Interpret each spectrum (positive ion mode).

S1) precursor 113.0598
strong (>30%): 69.0339 [C4H5O+ loss of C2H4O] 113.0599 [C6H9O2+ (precursor)]
medium (5-30%): 69.0451 96.0809
weak (<5%): 67.0548 [C5H7+ loss of CH2O2] 70.0657 95.8990 98.9863
Interpretation: Composition C6H9O2+; not identified further. Estimated probability 1.00. Retention time: 4.5 min.
Candidates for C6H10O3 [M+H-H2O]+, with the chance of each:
  (Hydroxyethyl)methacrylate, C=C(C)C(=O)OCCO, p=0.25
  2-hydroxyethyl but-2-enoate, CC=CC(=O)OCCO, p=0.04
  other, p=0.71

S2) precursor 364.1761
strong (>30%): 259.1330 [C16H19O3+] 305.1386 [C17H21O5+ loss of C2H5NO]
medium (5-30%): 74.0967 97.0649 [C6H9O+] 99.0441 [C5H7O2+] 109.0652 [C7H9O+] 113.0599 [C6H9O2+] 205.1223 [C13H17O2+] 217.0842 261.1477 [C16H21O3+] 287.1277 [C17H19O4+ loss of C2H7NO2] 301.1448 [C18H21O4+ loss of CH5NO2] 306.1407 347.1495 [C19H23O6+ loss of NH3]
Interpretation: Composition C19H26NO6+; not identified further. Estimated probability 0.98. Retention time: 5.0 min.

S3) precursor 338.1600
strong (>30%): 153.0913 [C9H13O2+] 179.0707 [C10H11O3+] 275.1285 [C16H19O4+ loss of CH5NO2] 303.1227 [C17H19O5+ loss of H2O + NH3]
medium (5-30%): 97.0648 [C6H9O+] 123.0806 141.0550 [C7H9O3+] 229.1225 [C15H17O2+] 304.1261
weak (<5%): 98.9644 132.9080 180.0739 238.2706 319.7813
Interpretation: Likely formula C17H20O6 ([M+NH4]+, ion C17H24NO6+). Estimated probability 0.99. Retention time: 5.3 min.

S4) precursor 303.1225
strong (>30%): 243.0654 [C14H11O4+ loss of C3H8O]
medium (5-30%): 88.0759 97.0648 [C6H9O+] 101.0596 [C5H9O2+] 106.0864 123.0809 215.0706 [C13H11O3+ loss of C4H8O2] 244.0685 257.1184 [C16H17O3+ loss of CH2O2] 260.0685 261.0753 [C14H13O5+ loss of C3H6] 267.1023 [C17H15O3+ loss of 2 H2O] 284.2953 285.1140 [C17H17O4+ loss of H2O]
Interpretation: Composition C17H19O5+; not identified further. Estimated probability 1.00. Retention time: 5.0 min.

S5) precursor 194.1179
strong (>30%): 194.1180 [C11H16NO2+ (precursor)]
medium (5-30%): 58.0657 [C3H8N+] 89.0596 135.0444 [C8H7O2+ loss of C3H9N] 135.1168 [C10H15+ loss of CHNO2] 166.0858 [C9H12NO2+ loss of C2H4] 179.0944 [C10H13NO2+•]
weak (<5%): 93.0698 [C7H9+] 109.0650 [C7H9O+ loss of C4H7NO] 109.1015 [C8H13+ loss of C3H3NO2] 111.0804 [C7H11O+ loss of C4H5NO] 121.1016 [C9H13+ loss of C2H3NO2] 137.0963 [C9H13O+ loss of C2H3NO] 159.1158
Interpretation: Composition C11H16NO2+; not identified further. Estimated probability 0.97. Retention time: 4.9 min.
Candidates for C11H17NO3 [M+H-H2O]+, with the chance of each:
  4-[2-[ethyl(methyl)amino]-1-hydroxyethyl]benzene-1,2-diol, CCN(C)CC(O)c1ccc(O)c(O)c1 (in silico), p=0.11
  isoproterenol, CC(C)NCC(O)c1ccc(O)c(O)c1, p=0.05
  other, p=0.84

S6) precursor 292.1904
strong (>30%): 230.1670 [C16H22O+•] 231.1745 [C16H23O+ loss of CH3NO2] 233.1177 [C14H17O3+ loss of C3H9N] 275.1643 [C17H23O3+ loss of NH3]
medium (5-30%): 97.0649 [C6H9O+] 123.0805 187.1485 [C14H19+] 189.1283 [C13H17O+] 191.0704 [C11H11O3+] 215.1435 [C15H19O+ loss of C2H7NO2] 232.1077 232.1784 233.1544 [C15H21O2+ loss of C2H5NO] 234.1195
Interpretation: Ion formula probably C17H26NO3+. Estimated probability 0.80. Retention time: 5.3 min.

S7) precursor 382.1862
strong (>30%): 305.1386 [C17H21O5+ loss of C2H7NO2]
medium (5-30%): 97.0649 [C6H9O+] 193.0864 [C11H13O3+] 259.1334 [C16H19O3+] 287.1280 [C17H19O4+ loss of C2H9NO3] 306.1422
weak (<5%): 123.0806 137.0598 [C8H9O2+] 179.0708 231.1383 [C15H19O2+] 277.1444 288.1298
Interpretation: Likely formula C19H24O7 ([M+NH4]+, ion C19H28NO7+). Estimated probability 0.98. Retention time: 4.3 min.

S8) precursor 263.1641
strong (>30%): 245.1539 [C16H21O2+ loss of H2O] 263.1644 [C16H23O3+ (precursor)]
medium (5-30%): 169.0864 [C9H13O3+ loss of C7H10] 217.1227 [C14H17O2+ loss of C2H6O] 246.1574
weak (<5%): 101.0600 [C5H9O2+] 109.0651 199.1122 218.1257 235.1331 [C14H19O3+ loss of C2H4]
Interpretation: Composition C16H23O3+; not identified further. Estimated probability 0.94. Retention time: 4.7 min.

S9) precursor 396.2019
strong (>30%): 127.0393 [C6H7O3+] 291.0786
medium (5-30%): 69.0338 [C4H5O+] 71.0494 [C4H7O+] 85.0283 [C4H5O2+] 99.0445 [C5H7O2+] 107.9666 207.0671 249.0314 249.1119 [C14H17O4+] 273.0676 277.1076 [C15H17O5+]
weak (<5%): 250.1168 267.0856 [C13H15O6+]
Interpretation: Likely formula C20H26O7 ([M+NH4]+, ion C20H30NO7+). Estimated probability 0.95. Retention time: 5.2 min.

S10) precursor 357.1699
strong (>30%): 315.1230 [C18H19O5+ loss of C3H6] 357.1702 [C21H25O5+ (precursor)]
medium (5-30%): 273.0760 [C15H13O5+ loss of C6H12] 316.1263
weak (<5%): 275.1642 297.1129 317.1749 339.1600
Interpretation: Ion formula probably C21H25O5+. Estimated probability 0.74. Retention time: 5.2 min.

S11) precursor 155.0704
strong (>30%): 67.0546 [C5H7+ loss of C3H4O3] 85.0649 [C5H9O+ loss of C3H2O2] 95.0492 [C6H7O+ loss of C2H4O2] 95.0854
medium (5-30%): 58.0656 90.0258 93.0700 [C7H9+ loss of CH2O3] 97.0649 [C6H9O+ loss of C2H2O2] 109.1013 113.9638 127.0758 [C7H11O2+ loss of CO] 136.0758 137.0960
Interpretation: Composition C8H11O3+; not identified further. Estimated probability 1.00. Retention time: 5.0 min.

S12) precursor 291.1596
strong (>30%): 97.0650 [C6H9O+] 125.0601 [C7H9O2+] 166.0992 [C10H14O2+•] 203.1071 [C13H15O2+ loss of C4H8O2]
medium (5-30%): 79.0545 [C6H7+] 81.0701 [C6H9+] 91.0544 [C7H7+] 127.0755 [C7H11O2+] 151.0757 [C9H11O2+] 169.0868 [C9H13O3+] 175.1119 [C12H15O+] 213.0920 [C14H13O2+ loss of C3H10O2] 231.1011 [C14H15O3+ loss of C3H8O] 291.1575 [C17H23O4+ (precursor)]
Interpretation: Likely formula C17H22O4 ([M+H]+, ion C17H23O4+). Estimated probability 0.90. Retention time: 4.8 min.

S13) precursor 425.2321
strong (>30%): 365.1750 [C23H25O4+ loss of C3H8O] 383.1860 [C23H27O5+ loss of C3H6] 407.2214 [C26H31O4+ loss of H2O]
medium (5-30%): 205.0867 [C12H13O3+] 259.1335 [C16H19O3+] 295.1319 [C19H19O3+] 323.1279 [C20H19O4+] 337.1430 [C21H21O4+ loss of C5H12O] 337.1797 [C22H25O3+ loss of C4H8O2] 349.1444 364.1678 [C23H24O4+•] 384.1906 408.2263 425.2328 [C26H33O5+ (precursor)]
Interpretation: Composition C26H33O5+; not identified further. Estimated probability 0.99. Retention time: 5.5 min.

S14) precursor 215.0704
strong (>30%): 131.0858 [C10H11+ loss of C3O3] 159.0806 [C11H11O+ loss of C2O2] 187.0757 [C12H11O2+ loss of CO] 215.0706 [C13H11O3+ (precursor)]
medium (5-30%): 95.0858 97.0649 123.0809 133.1013 141.0703 [C11H9+ loss of C2H2O3] 144.0573 [C10H8O+•] 160.0842 188.0793
weak (<5%): 123.1175 147.1164
Interpretation: Composition C13H11O3+; not identified further. Estimated probability 1.00. Retention time: 4.8 min.

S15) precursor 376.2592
strong (>30%): 376.2598 [C21H34N3O3+ (precursor)]
medium (5-30%): 293.1865 [C16H25N2O3+ loss of C5H9N] 302.1863 [C17H24N3O2+ loss of C4H10O]
weak (<5%): 57.0703 [C4H9+] 120.1159 159.9191 209.1287 [C11H17N2O2+] 275.1764 [C16H23N2O2+] 292.2017 [C16H26N3O2+ loss of C5H8O] 294.1910 303.1888 325.1478 358.2489 [C21H32N3O2+ loss of H2O]
Interpretation: Composition C21H34N3O3+; not identified further. Estimated probability 0.93. Retention time: 4.9 min.

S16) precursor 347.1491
strong (>30%): 217.0863 [C13H13O3+] 241.1220 [C16H17O2+] 259.1333 [C16H19O3+ loss of C3H4O3] 260.1367 305.1387 [C17H21O5+ loss of C2H2O] 306.1425
medium (5-30%): 169.0860 [C9H13O3+] 177.0549 [C10H9O3+] 189.0914 [C12H13O2+] 205.0868 [C12H13O3+] 205.1226 [C13H17O2+] 218.0913 261.1502 [C16H21O3+ loss of C3H2O3] 287.1282 [C17H19O4+ loss of C2H4O2]
Interpretation: Composition C19H23O6+; not identified further. Estimated probability 1.00. Retention time: 4.9 min.

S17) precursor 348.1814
strong (>30%): 247.0967 [C14H15O4+]
medium (5-30%): 169.0859 [C9H13O3+] 193.0865 [C11H13O3+] 243.1385 [C16H19O2+] 248.1003 271.1329 [C17H19O3+ loss of C2H7NO2] 285.1480 [C18H21O3+ loss of CH5NO2] 289.1433 [C17H21O4+ loss of C2H5NO] 313.1444 [C19H21O4+ loss of H2O + NH3]
weak (<5%): 97.0649 113.0599 123.0811 175.0757 303.1571
Interpretation: Likely formula C19H22O5 ([M+NH4]+, ion C19H26NO5+). Estimated probability 0.98. Retention time: 5.2 min.

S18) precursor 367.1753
strong (>30%): 287.1286 [C17H19O4+ loss of C2H8O3] 305.1388 [C17H21O5+ loss of C2H6O2]
medium (5-30%): 97.0651 [C6H9O+] 137.0599 [C8H9O2+] 179.0707 [C10H11O3+] 205.0856 [C12H13O3+] 231.1388 [C15H19O2+] 243.1381 [C16H19O2+] 247.1325 [C15H19O3+] 259.1328 [C16H19O3+] 289.1080 [C16H17O5+ loss of C3H10O2] 289.1426 [C17H21O4+ loss of C2H6O3] 305.1059 306.1417
Interpretation: Composition C19H27O7+; not identified further. Another ion of the same compound would help confirm this. Estimated probability 0.92. Retention time: 4.3 min.

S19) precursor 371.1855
strong (>30%): 207.1020 [C12H15O3+]
medium (5-30%): 149.0964 [C10H13O+] 187.0755 [C12H11O2+] 201.1272 [C14H17O+] 208.1063 241.1224 [C16H17O2+] 251.0697 325.1801 [C21H25O3+ loss of CH2O2]
weak (<5%): 97.0646 101.0600 200.1198 242.1259 245.1534 [C16H21O2+] 300.2761
Interpretation: Composition C22H27O5+; not identified further. Estimated probability 0.99. Retention time: 5.7 min.

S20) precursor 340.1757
strong (>30%): 261.1489 [C16H21O3+ loss of CH5NO3] 287.1281 [C17H19O4+ loss of 2 H2O + NH3]
medium (5-30%): 89.0598 [C4H9O2+] 95.0855 [C7H11+] 123.0804 217.1226 [C14H17O2+] 219.1021 [C13H15O3+] 241.1222 [C16H17O2+ loss of CH9NO4] 245.1177 [C15H17O3+ loss of C2H9NO3] 259.1331 [C16H19O3+ loss of CH7NO3] 263.0943 263.1272 [C15H19O4+ loss of C2H7NO2] 288.1308 323.0819
Interpretation: Likely formula C17H22O6 ([M+NH4]+, ion C17H26NO6+). Estimated probability 0.98. Retention time: 4.2 min.

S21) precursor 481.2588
strong (>30%): 219.1020 [C13H15O3+] 299.1282 [C18H19O4+] 314.1516 [C19H22O4+•] 421.2016 [C26H29O5+ loss of C3H8O]
medium (5-30%): 97.0650 [C6H9O+] 165.0910 [C10H13O2+] 177.0911 [C11H13O2+] 202.0988 [C13H14O2+•] 229.0859 [C14H13O3+] 261.1495 [C16H21O3+] 271.1324 [C17H19O3+] 315.1230 [C18H19O5+] 315.1571 420.1920 [C26H28O5+•]
Interpretation: Formula only (level 4): ion C29H37O6+; adduct uncertain. Retention time: 5.6 min.

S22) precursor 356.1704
strong (>30%): 179.0706 [C10H11O3+] 261.1127 [C15H17O4+ loss of C2H9NO3] 275.1271 [C16H19O4+ loss of CH7NO3] 303.1228 [C17H19O5+ loss of 2 H2O + NH3]
medium (5-30%): 153.0912 [C9H13O2+] 155.0708 [C8H11O3+] 180.0740 276.1320 304.1267 314.8714
weak (<5%): 52.9729 84.0149
Interpretation: Likely formula C17H22O7 ([M+NH4]+, ion C17H26NO7+). Estimated probability 0.95. Retention time: 3.9 min.

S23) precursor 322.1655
strong (>30%): 123.0807 241.1221 [C16H17O2+ loss of CH7NO3] 259.1330 [C16H19O3+ loss of CH5NO2] 287.1281 [C17H19O4+ loss of H2O + NH3]
medium (5-30%): 95.0857 [C7H11+] 97.0650 [C6H9O+] 99.0441 [C5H7O2+] 111.0808 [C7H11O+] 123.1172 [C9H15+] 199.1700 217.0860 [C13H13O3+] 231.1389 [C15H19O2+ loss of C2H5NO3] 245.1178 [C15H17O3+ loss of C2H7NO2] 260.1373
Interpretation: Likely formula C17H20O5 ([M+NH4]+, ion C17H24NO5+). Estimated probability 0.98. Retention time: 4.6 min.

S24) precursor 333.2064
strong (>30%): 125.0600 [C7H9O2+] 149.0600 [C9H9O2+]
medium (5-30%): 97.0649 [C6H9O+] 107.0494 [C7H7O+] 149.0958 [C10H13O+] 150.0636 167.1072 [C10H15O2+]
weak (<5%): 95.0856 99.0441 101.0597 113.0599 123.0806 126.0638 169.0854 [C9H13O3+]
Interpretation: Composition C20H29O4+; not identified further. Estimated probability 1.00. Retention time: 4.5 min.

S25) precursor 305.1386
strong (>30%): 287.1282 [C17H19O4+ loss of H2O] 305.1388 [C17H21O5+ (precursor)]
medium (5-30%): 97.0648 [C6H9O+] 288.1324
weak (<5%): 111.0808 113.0598 [C6H9O2+] 165.0912 169.0863 209.0811 221.0811 245.0812 259.1327 263.1272 277.1437 [C16H21O4+ loss of CO]
Interpretation: Likely formula C17H20O5 ([M+H]+, ion C17H21O5+). Estimated probability 0.92. Retention time: 5.2 min.

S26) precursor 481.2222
strong (>30%): 219.1022 [C13H15O3+] 299.1277 [C18H19O4+] 314.1515 [C19H22O4+•] 421.1997 [C26H29O5+ loss of C2H4O2]
medium (5-30%): 97.0649 [C6H9O+] 165.0909 [C10H13O2+] 177.0914 [C11H13O2+] 229.0856 [C14H13O3+] 271.1331 [C17H19O3+] 300.1316 315.1224 [C18H19O5+] 315.1539 420.1933 439.2108 [C26H31O6+ loss of C2H2O]
Interpretation: Formula only (level 4): ion C28H33O7+; adduct uncertain. Retention time: 5.6 min.

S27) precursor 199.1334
strong (>30%): 199.1336 [C11H19O3+ (precursor)]
medium (5-30%): 73.0288 [C3H5O2+] 93.0701 [C7H9+] 95.0857 [C7H11+] 97.0651 [C6H9O+] 121.1016 [C9H13+ loss of C2H6O3] 123.0806 128.9512 130.9667 135.1172 [C10H15+ loss of CH2O2 + H2O] 139.0760 [C8H11O2+ loss of C3H8O] 148.9773 157.0861 [C8H13O3+ loss of C3H6] 181.1227 [C11H17O2+ loss of H2O]
Interpretation: Composition C11H19O3+; not identified further. Estimated probability 1.00. Retention time: 3.8 min.

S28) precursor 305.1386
strong (>30%): 189.0911 [C12H13O2+] 205.0859 [C12H13O3+] 205.1219 [C13H17O2+] 217.0863 [C13H13O3+ loss of C4H8O2] 241.1238 [C16H17O2+ loss of CH2O2 + H2O] 259.1331 [C16H19O3+ loss of CH2O2] 305.1385 [C17H21O5+ (precursor)]
medium (5-30%): 97.0649 [C6H9O+] 175.0754 [C11H11O2+] 177.0551 [C10H9O3+] 199.0761 [C13H11O2+] 217.1226 [C14H17O2+ loss of C3H4O3] 219.1015 [C13H15O3+ loss of C4H6O2] 231.1385 [C15H19O2+ loss of C2H2O3]
Interpretation: Composition C17H21O5+; not identified further. Estimated probability 0.99. Retention time: 4.3 min.

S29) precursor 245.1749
strong (>30%): 97.1013 [C7H13+] 107.0858 [C8H11+] 125.0965 [C8H13O+] 135.0807 153.0912 217.1438 [C11H21O4+ loss of C2H4]
medium (5-30%): 55.0548 [C4H7+] 83.0857 [C6H11+] 93.0699 [C7H9+] 109.0652 [C7H9O+] 109.1016 [C8H13+] 169.0861 171.1018 [C9H15O3+ loss of C4H10O] 171.1377 [C10H19O2+ loss of C3H6O2]
Interpretation: Likely formula C13H24O4 ([M+H]+, ion C13H25O4+). Estimated probability 1.00. Retention time: 5.5 min.

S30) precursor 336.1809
strong (>30%): 259.1332 [C16H19O3+ loss of C2H7NO2] 287.1281 [C17H19O4+ loss of CH7NO]
medium (5-30%): 97.0649 [C6H9O+] 163.0755 [C10H11O2+] 189.0917 [C12H13O2+] 191.0704 [C11H11O3+] 209.0811 [C11H13O4+] 213.1279 [C15H17O+] 217.0861 [C13H13O3+] 231.1378 [C15H19O2+] 241.1224 [C16H17O2+ loss of C2H9NO3] 243.1378 [C16H19O2+ loss of C2H7NO3] 260.1370 288.1313
Interpretation: Likely formula C18H22O5 ([M+NH4]+, ion C18H26NO5+). Estimated probability 0.96. Retention time: 5.6 min.

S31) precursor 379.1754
strong (>30%): 99.0443 [C5H7O2+] 127.0395 [C6H7O3+] 249.1121 [C14H17O4+]
medium (5-30%): 69.0338 [C4H5O+] 71.0496 [C4H7O+] 83.0493 [C5H7O+] 85.0289 [C4H5O2+] 97.0650 [C6H9O+] 123.0807 205.1217 [C13H17O2+] 207.0652 [C11H11O4+] 255.7525 275.1632 277.1073 [C15H17O5+]
Interpretation: Likely formula C20H26O7 ([M+H]+, ion C20H27O7+). Estimated probability 0.74. Retention time: 5.2 min.

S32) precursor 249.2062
strong (>30%): 59.0497 [C3H7O+]
medium (5-30%): 57.0704 [C4H9+]
weak (<5%): 57.0340 86.0602 99.8927 107.0858 109.0650 [C7H9O+] 123.0808 128.0156 164.9207 169.0861 206.1199
Interpretation: Likely formula C13H28O4 ([M+H]+, ion C13H29O4+). Estimated probability 0.95. Retention time: 4.3 min.

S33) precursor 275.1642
strong (>30%): 230.1670 [C16H22O+•] 231.1743 [C16H23O+ loss of CO2] 233.1175 [C14H17O3+ loss of C3H6]
medium (5-30%): 147.0808 [C10H11O+] 188.1199 189.1275 [C13H17O+ loss of C4H6O2] 191.0705 [C11H11O3+ loss of C6H12] 215.1070 [C14H15O2+ loss of C3H8O] 215.1431 [C15H19O+ loss of C2H4O2] 232.1100 233.1546 [C15H21O2+ loss of C2H2O] 234.1203 275.1639 [C17H23O3+ (precursor)]
weak (<5%): 187.1131 [C13H15O+ loss of C4H8O2]
Interpretation: Composition C17H23O3+; not identified further. Estimated probability 0.93. Retention time: 5.3 min.

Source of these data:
Source: Homo sapiens
Instrument: Q Exactive
This injection: method: C18 LC-MS/MS positive mode DDA, Q Exactive; material: tooth crown (enamel and dentin); treatment: peroxymonosulfate bleaching
Data set: phase 3 300 human teeth samples
